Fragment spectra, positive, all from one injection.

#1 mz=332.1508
**Dominant, 50-100%** 149.0599 [C9H9O2+ (piece *CCOC(=O)c1ccccc1)]
**Intermediate, 15-50%** 105.0325 [C7H5O+ benzoyl]
**Minor, 0-15%** 106.0353,150.0629
Best structure, with high confidence: Diethylene glycol dibenzoate, O=C(OCCOCCOC(=O)c1ccccc1)c1ccccc1 (C18H18O5, [M+NH4]+). Likely class: Benzene and substituted derivatives. tR 51 s.
Possible structures for C18H18O5 [M+NH4]+ (probability): Diethylene glycol dibenzoate, O=C(OCCOCCOC(=O)c1ccccc1)c1ccccc1 97%; something else 3%

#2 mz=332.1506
**Dominant, 50-100%** 149.0594 [C9H9O2+ (piece *CCOC(=O)c1ccccc1)]
**Intermediate, 15-50%** 105.0328 [C7H5O+ benzoyl]
**Minor, 0-15%** 106.0379,150.0625,215.0206
Best structure, with high confidence: Diethylene glycol dibenzoate, O=C(OCCOCCOC(=O)c1ccccc1)c1ccccc1 (C18H18O5, [M+NH4]+). Likely class: Benzene and substituted derivatives. tR 81 s.
Possible structures for C18H18O5 [M+NH4]+ (probability): Diethylene glycol dibenzoate, O=C(OCCOCCOC(=O)c1ccccc1)c1ccccc1 97%; something else 3%

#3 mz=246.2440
**Dominant, 50-100%** 246.2438 [precursor]
**Intermediate, 15-50%** 228.2312 [C14H30NO+ loss of H2O]
**Minor, 0-15%** 106.0856,180.1752 [C12H22N+ loss of C2H10O2]
The ion is C14H32NO2+. tR 274 s.

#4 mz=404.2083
**Dominant, 50-100%** 105.0693 [C8H9+],121.0648 [C8H9O+]
**Minor, 0-15%** 83.0495 [C5H7O+],93.0695 [C7H9+],106.0719,111.0432 [C6H7O2+],122.0688,129.0560 [C6H9O3+],153.0347,166.0396
Ion C22H30NO6+, likely [M+NH4]+ of C22H26O6; structure open. tR 319 s.
Possible structures for C22H26O6 [M+NH4]+ (probability): Cc1ccc(C2OC3COC(c4ccc(C)cc4)OC3C(C(O)CO)O2)cc1 47%; Cc1ccc(C2OCC(C(O)C(O)C3COC(c4ccc(C)cc4)O3)O2)cc1 9%; Cc1ccccc1C1OC2COC(c3ccccc3C)OC2C(C(O)CO)O1 4%; Cc1ccc(C2OCC(C3OC(c4ccc(C)cc4)OC3C(O)CO)O2)cc1 3%; something else 37%

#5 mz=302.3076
**Dominant, 50-100%** 302.3071 [precursor]
**Minor, 0-15%** 88.0792,106.0861,258.2805 [C16H36NO+ loss of C2H4O],284.2952 [C18H38NO+ loss of H2O],285.2953
The ion is C18H40NO2+. tR 359 s.

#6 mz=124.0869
**Dominant, 50-100%** 124.0869 [precursor]
**Intermediate, 15-50%** 83.0592 [C4H7N2+ loss of C2H3N],107.0589 [C6H7N2+ loss of NH3]
**Minor, 0-15%** 66.0331 [C4H4N+ loss of C2H6N2],109.0781,116.9725,121.0886
The ion is C6H10N3+. tR 731 s.

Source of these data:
Mass spectrometer: maXis
Run type: blank
Method: C18 RP-UPLC maXis Impact positive mode
Tags: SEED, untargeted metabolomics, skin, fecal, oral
